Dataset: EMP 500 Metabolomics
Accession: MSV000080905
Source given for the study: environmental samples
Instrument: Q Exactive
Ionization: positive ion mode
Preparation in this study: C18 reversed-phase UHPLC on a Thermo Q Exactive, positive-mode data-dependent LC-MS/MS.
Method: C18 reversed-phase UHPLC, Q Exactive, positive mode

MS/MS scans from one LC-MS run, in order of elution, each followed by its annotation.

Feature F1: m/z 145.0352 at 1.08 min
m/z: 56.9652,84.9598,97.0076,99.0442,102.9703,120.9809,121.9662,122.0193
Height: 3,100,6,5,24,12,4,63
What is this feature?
No confident match or formula.

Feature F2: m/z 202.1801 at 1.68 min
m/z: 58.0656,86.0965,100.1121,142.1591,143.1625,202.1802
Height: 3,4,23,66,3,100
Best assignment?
Likely formula C11H23NO2 ([M+H]+, ion C11H24NO2+). Likely class: Carboxylic acids and derivatives. (p = 0.98).
Annotated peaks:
  58.0656 C3H8N+
  86.0965 C5H12N+
  100.1121 C6H14N+
  142.1591 C9H20N+ (C2H4O2 lost)
  202.1802 precursor

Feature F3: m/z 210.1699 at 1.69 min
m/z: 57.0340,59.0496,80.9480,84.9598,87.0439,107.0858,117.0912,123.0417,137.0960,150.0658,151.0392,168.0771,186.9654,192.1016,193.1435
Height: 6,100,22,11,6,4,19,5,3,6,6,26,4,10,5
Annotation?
Likely formula C9H20O4 ([M+NH4]+, ion C9H24NO4+). Likely class: Organooxygen compounds. (p = 0.95).
Annotated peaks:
  57.0340 C3H5O+
  59.0496 C3H7O+
  87.0439 C4H7O2+
  107.0858 C8H11+
  117.0912 C6H13O2+ (C3H11NO2 lost)
  193.1435 C9H21O4+ (NH3 lost)
Chance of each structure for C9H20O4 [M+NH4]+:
  2-[2-(2-hydroxypropoxy)propoxy]propan-1-ol, CC(O)COC(C)COC(C)CO: 20%
  something else: 80%

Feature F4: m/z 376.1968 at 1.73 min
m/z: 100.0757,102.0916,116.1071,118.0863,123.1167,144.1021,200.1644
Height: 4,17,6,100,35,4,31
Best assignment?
Composition C17H30NO8+; not identified further. (p = 0.98).
Annotated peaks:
  102.0916 C5H12NO+
  116.1071 C6H14NO+
  118.0863 C5H12NO2+
  123.1167 C9H15+
  144.1021 C7H14NO2+
  200.1644 C11H22NO2+

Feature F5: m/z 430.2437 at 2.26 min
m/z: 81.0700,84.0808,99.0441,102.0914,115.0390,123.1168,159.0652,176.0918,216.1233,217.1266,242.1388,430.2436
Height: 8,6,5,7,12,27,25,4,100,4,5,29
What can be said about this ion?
Composition C21H36NO8+; not identified further. (p = 0.99).
Annotated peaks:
  81.0700 C6H9+
  84.0808 C5H10N+
  99.0441 C5H7O2+
  102.0914 C5H12NO+
  115.0390 C5H7O3+
  123.1168 C9H15+
  159.0652 C7H11O4+
  176.0918 C7H14NO4+
  216.1233 C10H18NO4+
  242.1388 C12H20NO4+
  430.2436 precursor

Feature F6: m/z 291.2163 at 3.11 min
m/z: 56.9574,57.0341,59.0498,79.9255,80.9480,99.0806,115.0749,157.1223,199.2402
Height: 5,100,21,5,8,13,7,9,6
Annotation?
Likely formula C15H30O5 ([M+H]+, ion C15H31O5+). (p = 0.90).
Annotated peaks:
  57.0341 C3H5O+
  59.0498 C3H7O+
  99.0806 C6H11O+
  115.0749 C6H11O2+
  157.1223 C9H17O2+
Chance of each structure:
  C=CCOCC(C)OCC(C)OCC(C)OCC(C)O as [M+H]+: 34%
  2-[2-[2-(2-prop-2-enoxypropoxy)propoxy]propoxy]propan-1-ol, C=CCOC(C)COC(C)COC(C)COC(C)CO as [M+H]+: 12%
  PPG (5), CC(O)COC(C)COC(C)COC(C)COC(C)CO as [M+H-H2O]+: 7%
  something else: 47%

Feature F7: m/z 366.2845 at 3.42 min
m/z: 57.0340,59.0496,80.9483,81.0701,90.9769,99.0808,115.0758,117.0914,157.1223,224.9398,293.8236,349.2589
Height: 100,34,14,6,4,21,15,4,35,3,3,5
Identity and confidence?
Likely formula C18H36O6 ([M+NH4]+, ion C18H40NO6+). (p = 0.98).
Annotated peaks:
  57.0340 C3H5O+
  59.0496 C3H7O+
  81.0701 C6H9+
  99.0808 C6H11O+
  115.0758 C6H11O2+
  157.1223 C9H17O2+
  349.2589 C18H37O6+ (NH3 lost)
Chance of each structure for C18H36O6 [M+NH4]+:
  C=CCOCC(C)OCC(C)OCC(C)OCC(C)OCC(C)O: 38%
  C=CCOC(C)COC(C)COC(C)COC(C)COC(C)CO: 17%
  CC1COC(C)COC(C)COC(C)COC(C)COC(C)CO1: 16%
  something else: 29%

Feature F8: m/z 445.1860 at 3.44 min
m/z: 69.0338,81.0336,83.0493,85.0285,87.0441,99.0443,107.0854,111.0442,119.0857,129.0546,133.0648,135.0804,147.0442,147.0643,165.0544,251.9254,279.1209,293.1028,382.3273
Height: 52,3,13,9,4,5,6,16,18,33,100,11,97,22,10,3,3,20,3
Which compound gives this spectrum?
Composition C24H29O8+; not identified further. Another ion of the same compound would help confirm this. (p = 0.96).
Annotated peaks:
  69.0338 C4H5O+
  83.0493 C5H7O+
  85.0285 C4H5O2+
  99.0443 C5H7O2+
  107.0854 C8H11+
  111.0442 C6H7O2+
  119.0857 C9H11+
  129.0546 C6H9O3+
  133.0648 C9H9O+
  135.0804 C9H11O+
  147.0442 C9H7O2+
  147.0643 C6H11O4+
  165.0544 C9H9O3+
  293.1028 C15H17O6+

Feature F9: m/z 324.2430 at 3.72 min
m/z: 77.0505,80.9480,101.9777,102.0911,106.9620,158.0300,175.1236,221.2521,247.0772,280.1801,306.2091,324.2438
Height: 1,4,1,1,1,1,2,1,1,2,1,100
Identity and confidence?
No confident match or formula.

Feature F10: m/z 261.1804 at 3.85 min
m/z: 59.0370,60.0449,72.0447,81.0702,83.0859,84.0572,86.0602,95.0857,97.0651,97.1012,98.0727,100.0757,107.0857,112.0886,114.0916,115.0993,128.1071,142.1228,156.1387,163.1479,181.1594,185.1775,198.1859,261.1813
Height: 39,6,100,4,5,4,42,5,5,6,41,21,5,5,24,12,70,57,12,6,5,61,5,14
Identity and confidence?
Likely formula C12H24N2O4 ([M+H]+, ion C12H25N2O4+). (p = 0.90).
Annotated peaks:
  60.0449 C2H6NO+
  72.0447 C3H6NO+
  83.0859 C6H11+
  86.0602 C4H8NO+
  95.0857 C7H11+
  97.0651 C6H9O+
  97.1012 C7H13+
  100.0757 C5H10NO+
  107.0857 C8H11+
  114.0916 C6H12NO+
  128.1071 C7H14NO+
  142.1228 C8H16NO+
  156.1387 C9H18NO+
  261.1813 precursor

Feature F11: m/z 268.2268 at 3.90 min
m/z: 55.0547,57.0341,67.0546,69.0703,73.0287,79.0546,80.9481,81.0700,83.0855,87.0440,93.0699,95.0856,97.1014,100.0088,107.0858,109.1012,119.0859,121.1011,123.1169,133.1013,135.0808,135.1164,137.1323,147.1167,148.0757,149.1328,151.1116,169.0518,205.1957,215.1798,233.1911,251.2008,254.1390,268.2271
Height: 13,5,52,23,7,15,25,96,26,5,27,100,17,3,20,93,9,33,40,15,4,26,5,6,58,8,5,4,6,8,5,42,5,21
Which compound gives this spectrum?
Composition C16H30NO2+; not identified further. (p = 0.97).
Annotated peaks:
  55.0547 C4H7+
  57.0341 C3H5O+
  67.0546 C5H7+
  69.0703 C5H9+
  73.0287 C3H5O2+
  79.0546 C6H7+
  81.0700 C6H9+
  83.0855 C6H11+
  87.0440 C4H7O2+
  93.0699 C7H9+
  95.0856 C7H11+
  97.1014 C7H13+
  107.0858 C8H11+
  109.1012 C8H13+
  119.0859 C9H11+
  121.1011 C9H13+
  123.1169 C9H15+
  133.1013 C10H13+
  135.1164 C10H15+
  137.1323 C10H17+
  147.1167 C11H15+
  149.1328 C11H17+
  151.1116 C10H15O+
  205.1957 C15H25+ (CH5NO2 lost)
  215.1798 C16H23+ (2 H2O + NH3 lost)
  233.1911 C16H25O+ (H2O + NH3 lost)
  251.2008 C16H27O2+ (NH3 lost)
  268.2271 precursor

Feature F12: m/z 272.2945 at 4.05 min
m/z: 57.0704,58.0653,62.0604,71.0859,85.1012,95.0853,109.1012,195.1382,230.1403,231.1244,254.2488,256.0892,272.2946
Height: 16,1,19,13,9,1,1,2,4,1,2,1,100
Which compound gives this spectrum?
Likely formula C17H37NO ([M+H]+, ion C17H38NO+). (p = 0.98).
Annotated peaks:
  57.0704 C4H9+
  58.0653 C3H8N+
  62.0604 C2H8NO+
  71.0859 C5H11+
  85.1012 C6H13+
  95.0853 C7H11+
  109.1012 C8H13+
  272.2946 precursor
Chance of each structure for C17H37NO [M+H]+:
  CCCCCCCCCCCCCC(C)NCCO (in silico): 17%
  something else: 83%

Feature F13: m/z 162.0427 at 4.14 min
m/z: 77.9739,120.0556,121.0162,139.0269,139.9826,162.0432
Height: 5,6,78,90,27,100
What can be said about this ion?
Unassigned.

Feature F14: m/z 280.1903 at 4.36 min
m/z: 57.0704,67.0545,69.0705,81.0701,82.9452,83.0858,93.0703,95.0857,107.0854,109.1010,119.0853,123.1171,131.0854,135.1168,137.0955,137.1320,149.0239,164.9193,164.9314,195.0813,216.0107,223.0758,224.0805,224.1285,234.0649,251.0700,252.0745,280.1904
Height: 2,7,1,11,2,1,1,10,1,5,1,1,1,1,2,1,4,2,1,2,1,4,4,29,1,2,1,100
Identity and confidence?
Composition C16H26NO3+; not identified further. (p = 0.99).
Annotated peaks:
  57.0704 C4H9+
  67.0545 C5H7+
  81.0701 C6H9+
  83.0858 C6H11+
  95.0857 C7H11+
  107.0854 C8H11+
  109.1010 C8H13+
  119.0853 C9H11+
  123.1171 C9H15+
  137.0955 C9H13O+
  149.0239 C8H5O3+
  224.1285 C12H18NO3+ (C4H8 lost)
  280.1904 precursor

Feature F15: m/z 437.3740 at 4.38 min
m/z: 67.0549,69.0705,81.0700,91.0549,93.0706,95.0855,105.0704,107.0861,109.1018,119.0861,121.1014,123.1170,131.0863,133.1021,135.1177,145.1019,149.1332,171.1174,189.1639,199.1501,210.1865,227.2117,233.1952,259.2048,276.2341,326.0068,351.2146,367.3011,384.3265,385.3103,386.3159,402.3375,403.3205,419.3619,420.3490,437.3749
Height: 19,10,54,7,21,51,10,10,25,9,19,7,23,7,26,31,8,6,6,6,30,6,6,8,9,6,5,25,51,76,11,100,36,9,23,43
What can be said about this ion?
Ion C26H49N2O3+; neutral C26H48N2O3, RDBE 4; structure open.
Annotated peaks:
  67.0549 C5H7+
  69.0705 C5H9+
  81.0700 C6H9+
  91.0549 C7H7+
  93.0706 C7H9+
  95.0855 C7H11+
  105.0704 C8H9+
  107.0861 C8H11+
  109.1018 C8H13+
  119.0861 C9H11+
  121.1014 C9H13+
  123.1170 C9H15+
  131.0863 C10H11+
  133.1021 C10H13+
  135.1177 C10H15+
  145.1019 C11H13+
  149.1332 C11H17+
  171.1174 C13H15+
  189.1639 C14H21+
  227.2117 C13H27N2O+
  384.3265 C26H42NO+ (2 H2O + NH3 lost)
  402.3375 C26H44NO2+ (H2O + NH3 lost)
  419.3619 C26H47N2O2+ (H2O lost)
  420.3490 C26H46NO3+ (NH3 lost)
  437.3749 precursor

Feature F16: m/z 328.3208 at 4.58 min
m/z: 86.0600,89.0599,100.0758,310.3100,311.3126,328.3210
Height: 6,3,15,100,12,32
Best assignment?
Likely formula C20H41NO2 ([M+H]+, ion C20H42NO2+). (p = 0.86).
Annotated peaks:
  86.0600 C4H8NO+
  100.0758 C5H10NO+
  310.3100 C20H40NO+ (H2O lost)
  328.3210 precursor

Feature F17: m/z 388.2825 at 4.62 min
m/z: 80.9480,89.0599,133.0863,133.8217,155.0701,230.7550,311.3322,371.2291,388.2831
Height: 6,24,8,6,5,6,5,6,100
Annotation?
Composition C22H39NNaO3+; not identified further. Another ion of the same compound would help confirm this. (p = 0.97).
Annotated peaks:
  155.0701 C8H11O3+
  388.2831 precursor

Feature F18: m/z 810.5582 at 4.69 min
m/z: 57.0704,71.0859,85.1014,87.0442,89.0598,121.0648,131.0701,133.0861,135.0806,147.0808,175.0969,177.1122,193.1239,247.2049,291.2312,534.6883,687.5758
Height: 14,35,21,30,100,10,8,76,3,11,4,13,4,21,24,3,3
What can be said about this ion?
Likely formula C41H76O14 ([M+NH4]+, ion C41H80NO14+). Likely class: Phenol ethers. (p = 0.94).
Annotated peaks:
  57.0704 C4H9+
  71.0859 C5H11+
  85.1014 C6H13+
  87.0442 C4H7O2+
  89.0598 C4H9O2+
  121.0648 C8H9O+
  131.0701 C6H11O3+
  133.0861 C6H13O3+
  147.0808 C10H11O+
  177.1122 C8H17O4+
  247.2049 C17H27O+
  291.2312 C19H31O2+
Chance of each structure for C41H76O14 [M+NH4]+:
  CCCCCCCCCc1ccc(OCCOCCOCCOCCOCCOCCOCCOCCOCCOCCOCCOCCOCCO)cc1: 46%
  CCCCCCC(C)(C)c1ccc(OCCOCCOCCOCCOCCOCCOCCOCCOCCOCCOCCOCCOCCO)cc1: 7%
  CCC(C)CCC(CC)c1ccc(OCCOCCOCCOCCOCCOCCOCCOCCOCCOCCOCCOCCOCCO)cc1: 5%
  CCCCCC(C)(CC)c1ccc(OCCOCCOCCOCCOCCOCCOCCOCCOCCOCCOCCOCCOCCO)cc1: 4%
  something else: 38%
